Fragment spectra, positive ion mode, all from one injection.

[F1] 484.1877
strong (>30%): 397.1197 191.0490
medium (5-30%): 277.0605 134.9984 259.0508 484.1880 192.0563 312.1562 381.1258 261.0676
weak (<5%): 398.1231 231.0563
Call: No annotation. RT = 185 s

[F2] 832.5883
strong (>30%): 184.0733 [C5H15NO4P+]
medium (5-30%): 86.0964 [C5H12N+] 104.1069 [C5H14NO+]
weak (<5%): 124.9996 [C2H6O4P+]
Call: Lipid PC 40:7 (C48H82NO8P, [M+H]+); chains and positions are not fixed. (p = 0.91). RT = 413 s

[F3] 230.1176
strong (>30%): 107.0492 [C7H7O+]
medium (5-30%): 124.0757 [C7H10NO+] 230.1179 [C14H16NO2+ (precursor)]
Call: The ion is C14H16NO2+. (p = 0.98). RT = 166 s

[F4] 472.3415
strong (>30%): 472.3414 [C29H46NO4+ (precursor)] 85.0286 [C4H5O2+] 60.0813
medium (5-30%): 95.0853 [C7H11+] 81.0700 [C6H9+] 91.0542 [C7H7+] 79.0543 [C6H7+] 93.0700 [C7H9+] 67.0546 107.0857 [C8H11+] 119.0857 131.0855 [C10H11+]
weak (<5%): 103.0908 65.0094
Call: Tentative: CAR 22:6 (C29H46NO4, [M]+). Class: acylcarnitine. RT = 386 s

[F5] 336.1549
strong (>30%): 189.0869 [C7H13N2O4+] 86.0602 [C4H8NO+]
medium (5-30%): 120.0808 [C8H10N+] 188.0710 [C11H10NO2+]
weak (<5%): 336.1562 [C16H22N3O5+ (precursor)] 233.1287 [C13H17N2O2+]
Call: C16H22N3O5+; most likely C16H21N3O5 as [M+H]+. No structure assigned. Likely class: Carboxylic acids and derivatives. (p = 1.00). RT = 39 s.
Structure candidates for C16H21N3O5 [M+H]+, most likely first: NC(Cc1ccccc1)C(=O)N1CC(O)CC1C(=O)NCC(=O)O (in silico): 0.22; something else: 0.78

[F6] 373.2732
strong (>30%): 355.2632 [C24H35O2+] 90.9768
medium (5-30%): 105.0700 [C8H9+] 373.2745 [C24H37O3+ (precursor)] 356.2668 269.2660 213.1628 337.2517 [C24H33O+] 199.1487 [C15H19+] 270.2692 119.0853 [C9H11+] 159.1176 [C12H15+] 158.9642 103.0725
Call: The ion is C24H37O3+. Likely class: Steroids and steroid derivatives. (p = 0.99). RT = 334 s

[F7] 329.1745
strong (>30%): 119.0492 [C8H7O+]
medium (5-30%): 157.1014 [C12H13+] 131.0856 [C10H11+] 142.0777 90.9768
Call: Ion formula probably C20H25O4+. (p = 0.76). RT = 312 s

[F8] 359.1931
strong (>30%): 189.0870 [C7H13N2O4+] 140.0682 86.0601 [C4H8NO+]
medium (5-30%): 143.1179 [C7H15N2O+] 86.0964 [C5H12N+]
Call: C15H27N4O6+; most likely C15H26N4O6 as [M+H]+. No structure assigned. Likely class: Carboxylic acids and derivatives. (p = 0.96). RT = 33 s.
Structure candidates for C15H26N4O6 [M+H]+, most likely first: CC(C)CC(NC(=O)CN)C(=O)N1CC(O)CC1C(=O)NCC(=O)O (in silico): 0.10; CCC(C)C(NC(=O)CN)C(=O)N1CC(O)CC1C(=O)NCC(=O)O (in silico): 0.04; something else: 0.86

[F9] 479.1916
strong (>30%): 107.0493 [C7H7O+] 267.1384 [C18H19O2+] 133.0650 [C9H9O+]
medium (5-30%): 147.0804 [C10H11O+] 159.0805 [C11H11O+] 173.0970 [C12H13O+] 268.1414 285.0759 [C16H13O5+] 121.0650 [C8H9O+]
weak (<5%): 86.1067 270.8925 359.3925
Call: C24H31O10+; most likely C24H30O10 as [M+H]+. No structure assigned. Likely class: Lignan glycosides. (p = 0.94). RT = 190 s.
Structure candidates for C24H30O10 [M+H]+, most likely first: Enterodiol glucuronide, O=C(O)C1OC(Oc2cccc(CC(CO)C(CO)Cc3cccc(O)c3)c2)C(O)C(O)C1O: 0.11; something else: 0.89

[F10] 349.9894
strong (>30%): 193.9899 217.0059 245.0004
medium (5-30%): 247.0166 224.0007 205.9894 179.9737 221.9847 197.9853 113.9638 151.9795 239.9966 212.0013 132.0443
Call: No confident match or formula. RT = 69 s

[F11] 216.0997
strong (>30%): 157.0260 [C8H6NaO2+]
medium (5-30%): 216.1007 [C11H15NNaO2+ (precursor)] 84.9597 192.9478 165.0068 70.0656 [C4H8N+] 193.0021 146.9966 104.8679 69.0703 [C5H9+] 183.0175
weak (<5%): 86.9380 79.9224 100.9911
Call: The ion is C11H15NNaO2+. This ion alone may not settle the call. (p = 0.98). RT = 130 s

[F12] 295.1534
strong (>30%): 249.1483 [C15H21O3+] 277.1432 [C16H21O4+] 207.1015 [C12H15O3+]
medium (5-30%): 90.9767 181.1220 [C11H17O2+] 250.1526 278.1460 295.1503
Call: Ion formula probably C16H23O5+. (p = 0.67). RT = 322 s

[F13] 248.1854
strong (>30%): 213.1491 [C12H21O3+] 203.1428 124.0871 113.0962 [C7H13O+]
medium (5-30%): 153.1278 [C10H17O+] 84.9597 195.1380 [C12H19O2+] 95.0855 [C7H11+] 135.1167 [C10H15+] 149.1328 [C11H17+] 85.1015 [C6H13+] 192.9112 93.0700 [C7H9+] 105.0704 [C8H9+]
Call: C12H26NO4+; most likely C12H22O4 as [M+NH4]+. No structure assigned. (p = 0.98). RT = 252 s

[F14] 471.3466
strong (>30%): 95.0855 [C7H11+] 109.1011 [C8H13+] 121.1011 [C9H13+] 163.1482 [C12H19+] 203.1801 [C15H23+] 135.1167 [C10H15+] 107.0854 [C8H11+] 159.1166 [C12H15+] 111.0805 [C7H11O+] 161.1324 [C12H17+] 175.1482 [C13H19+] 149.1323 [C11H17+] 173.1328 [C13H17+] 147.1165 [C11H15+]
Call: The ion is C30H47O4+. Likely class: Prenol lipids. (p = 1.00). RT = 318 s

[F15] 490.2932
strong (>30%): 184.0735 [C5H15NO4P+] 104.1069 [C5H14NO+]
medium (5-30%): 86.0965 [C5H12N+] 490.2946 [C24H45NO7P+ (precursor)] 125.0003 [C2H6O4P+]
weak (<5%): 385.7762 274.1005 60.0813 [C3H10N+] 481.7543
Call: [M+H]+ of LPC 16:3, C24H44NO7P (rule-based lipid annotation). RT = 323 s

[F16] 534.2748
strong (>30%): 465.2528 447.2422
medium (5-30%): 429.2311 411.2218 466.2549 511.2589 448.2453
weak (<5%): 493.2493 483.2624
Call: Not annotated. RT = 271 s

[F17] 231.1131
strong (>30%): 231.1129 [C13H15N2O2+ (precursor)] 185.1074 [C12H13N2+]
medium (5-30%): 86.0966 85.0286 [C4H5O2+] 72.0810 [C4H10N+] 146.9615 188.0703 [C11H10NO2+] 128.9509 158.0962 [C11H12N+] 84.9598 130.0650 [C9H8N+]
weak (<5%): 146.0595 [C9H8NO+] 208.9556 161.9607
Call: Ion formula probably C13H15N2O2+. (p = 0.86). RT = 52 s.
Structure candidates for C13H14N2O2 [M+H]+, most likely first: Tetrahydroharman-3-carboxylic acid, CC1NC(C(=O)O)Cc2c1[nH]c1ccccc21: 0.28; something else: 0.72

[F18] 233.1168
strong (>30%): 215.1072 [C14H15O2+]
medium (5-30%): 210.9506 84.9599 159.1171 [C12H15+] 228.9615 187.1113 [C13H15O+] 216.1101 174.0914
Call: C14H17O3+; most likely C14H16O3 as [M+H]+. No structure assigned. (p = 0.93). RT = 259 s

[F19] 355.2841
strong (>30%): 81.0700 [C6H9+] 95.0855 [C7H11+] 263.2368 [C18H31O+] 355.2822 [C21H39O4+ (precursor)] 109.1012 [C8H13+] 245.2263 [C18H29+] 67.0545 121.1012 [C9H13+] 123.1167 [C9H15+] 69.0702 337.2733 [C21H37O3+] 83.0855 [C6H11+] 163.1482 [C12H19+]
medium (5-30%): 308.8986
Call: [M+H]+ of C21H38O4. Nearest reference: MG 18:2; the fit is partial. (monoacylglycerol). RT = 447 s

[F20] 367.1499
strong (>30%): 188.0706 [C11H10NO2+]
medium (5-30%): 146.0600 [C9H8NO+] 229.0972 [C13H13N2O2+] 144.0808 [C10H10N+] 156.0808 [C11H10N+] 230.0810 [C13H12NO3+] 132.0807 [C9H10N+] 205.0971 258.1121 [C15H16NO3+] 247.1075 130.0650 [C9H8N+] 332.1118 [C17H18NO6+] 85.0285 [C4H5O2+] 202.0864 [C12H12NO2+]
Call: [M+H]+ of C17H22N2O7. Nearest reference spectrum 1-beta-D-Glucopyranosyl-L-tryptophan, C1(O)C(O)C(CO)OC(n2cc(CC(N)C(=O)O)c3ccccc32)C1O; the fit is partial, so an isomer is as likely. RT = 58 s

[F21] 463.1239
strong (>30%): 287.0914 [C16H15O5+]
medium (5-30%): 179.0342 [C9H7O4+] 137.0601 [C8H9O2+] 121.0648 [C8H9O+] 269.0818 [C16H13O4+] 151.0393 [C8H7O3+] 288.0938
Call: The ion is C22H23O11+. Likely class: Isoflavonoids. (p = 0.99). RT = 234 s

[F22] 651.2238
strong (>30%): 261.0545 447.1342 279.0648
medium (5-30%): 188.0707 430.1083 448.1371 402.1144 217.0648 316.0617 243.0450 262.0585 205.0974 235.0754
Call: Unassigned. RT = 55 s

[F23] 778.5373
strong (>30%): 184.0733 146.9818 [C2H5NaO4P+] 86.0963 [C5H12N+]
medium (5-30%): 595.4700
Call: The ion is C42H78NNaO8P+. Likely class: Glycerophospholipids. (p = 0.97). RT = 446 s

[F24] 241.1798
strong (>30%): 223.1697 [C14H23O2+] 205.1592 [C14H21O+]
medium (5-30%): 71.0493 [C4H7O+] 137.0962 [C9H13O+] 135.1167 [C10H15+] 125.0959 [C8H13O+] 107.0857 [C8H11+] 109.1011 [C8H13+] 95.0857 [C7H11+] 241.1804 [C14H25O3+ (precursor)] 133.1019 81.0702 [C6H9+] 194.9442 123.1167 [C9H15+]
Call: C14H25O3+; most likely C14H24O3 as [M+H]+. No structure assigned. (p = 0.73). RT = 229 s

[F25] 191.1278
strong (>30%): 141.0911 [C8H13O2+] 97.0648 [C6H9O+] 167.9771 139.9821 116.9662
medium (5-30%): 123.0804 [C8H11O+] 95.0857 [C7H11+] 81.0700 [C6H9+] 105.9630 169.0397
Call: C9H19O4+; most likely C9H18O4 as [M+H]+. No structure assigned. (p = 0.95). RT = 131 s

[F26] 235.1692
strong (>30%): 217.1590 [C15H21O+] 235.1690 [C15H23O2+ (precursor)] 224.1249
medium (5-30%): 189.1639 [C14H21+] 99.9874 58.9610 117.9977 81.0700 [C6H9+] 118.0866 95.0857 [C7H11+] 147.1170 [C11H15+] 206.9788 119.0856 [C9H11+] 233.1307
Call: The ion is C15H23O2+. (p = 1.00). RT = 297 s.
Structure candidates for C15H22O2 [M+H]+, most likely first: Valerenic acid, CC(=CC1CCC(C)C2CCC(C)=C12)C(=O)O: 0.14; Artemisinic acid, C=C(C(=O)O)C1CCC(C)C2CCC(C)=CC12: 0.07; something else: 0.79

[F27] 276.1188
strong (>30%): 130.0498 [C5H8NO3+] 147.0762 [C5H11N2O3+] 84.0445 [C4H6NO+]
medium (5-30%): 276.1161 [C10H18N3O6+ (precursor)] 121.0286 [C7H5O2+] 101.0708 [C4H9N2O+] 204.9342 161.0122 197.0179
weak (<5%): 222.9444 223.0143
Call: The ion is C10H18N3O6+. Likely class: Carboxylic acids and derivatives. (p = 1.00). RT = 38 s

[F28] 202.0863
strong (>30%): 130.0652 [C9H8N+] 202.0865 [C12H12NO2+ (precursor)] 146.0600 [C9H8NO+] 174.0551 [C10H8NO2+]
medium (5-30%): 84.9600 162.0072 132.9697 132.0446 [C8H6NO+] 131.9745 174.0921 [C11H12NO+] 167.1067 128.9513 149.9849 150.9803
Call: The ion is C12H12NO2+. (p = 0.99). RT = 187 s

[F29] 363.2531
strong (>30%): 327.2321 [C22H31O2+] 345.2422 [C22H33O3+] 253.1947 [C19H25+] 159.1171 [C12H15+]
medium (5-30%): 271.2056 [C19H27O+] 147.1172 [C11H15+] 105.0702 [C8H9+] 81.0700 [C6H9+] 281.2263 [C21H29+] 363.2554 [C22H35O4+ (precursor)] 173.1328 [C13H17+] 309.2214 [C22H29O+] 133.1013 [C10H13+] 95.0855 [C7H11+]
Call: The ion is C22H35O4+. Likely class: Steroids and steroid derivatives. (p = 1.00). RT = 249 s

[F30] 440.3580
strong (>30%): 89.0598 [C4H9O2+] 133.0859 [C6H13O3+]
medium (5-30%): 85.1013 [C6H13+] 71.0858 [C5H11+] 57.0704 [C4H9+] 423.3319 [C22H47O7+] 177.1122 [C8H17O4+] 283.1748 [C12H27O7+] 229.2165 [C14H29O2+] 73.0650 [C4H9O+] 62.0605
Call: C22H50NO7+; most likely C22H46O7 as [M+NH4]+. No structure assigned. Likely class: Organooxygen compounds. (p = 0.98). RT = 382 s.
Structure candidates for C22H46O7 [M+NH4]+, most likely first: CCCCCCCCCCOCCOCCOCCOCCOCCOCCO: 0.45; CC(C)CCCCCCCOCCOCCOCCOCCOCCOCCO: 0.06; something else: 0.49

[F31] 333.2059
strong (>30%): 333.2042 [C20H29O4+ (precursor)] 149.0601 [C9H9O2+] 121.0650 [C8H9O+] 269.1895 [C19H25O+] 297.1850 [C20H25O2+] 315.1961 [C20H27O3+]
medium (5-30%): 135.0029 123.0807 [C8H11O+] 147.1172 [C11H15+] 150.0630 279.1750 [C20H23O+] 175.1120 [C12H15O+] 135.0804 [C9H11O+] 97.0648 [C6H9O+]
Call: The ion is C20H29O4+. (p = 1.00). RT = 271 s

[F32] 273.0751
strong (>30%): 273.0764 [C15H13O5+ (precursor)] 107.0492 [C7H7O+] 232.9284 123.0441 [C7H7O2+] 250.9390 179.0340 [C9H7O4+] 84.9597
medium (5-30%): 167.0338 [C8H7O4+] 255.0649 [C15H11O4+] 204.9331 151.0388 [C8H7O3+] 222.9446 95.0490 [C6H7O+] 176.9384
Call: C15H13O5+; most likely C15H12O5 as [M+H]+. No structure assigned. Likely class: Isoflavonoids. (p = 0.95). RT = 183 s.
Structure candidates for C15H12O5 [M+H]+, most likely first: BIDD:ER0071, O=C1c2c(O)cc(O)cc2OCC1c1ccc(O)cc1: 0.59; 6-Hydroxydihydrodaidzein, O=C1c2cc(O)c(O)cc2OCC1c1ccc(O)cc1: 0.04; something else: 0.37

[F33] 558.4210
strong (>30%): 59.0496 [C3H7O+] 117.0910 [C6H13O2+]
medium (5-30%): 104.1070 175.1328 [C9H19O3+] 184.0738 499.2413 57.0339 [C3H5O+] 86.0965
weak (<5%): 115.0754 [C6H11O2+]
Call: The ion is C27H60NO10+. Likely class: Organooxygen compounds. (p = 0.96). RT = 299 s
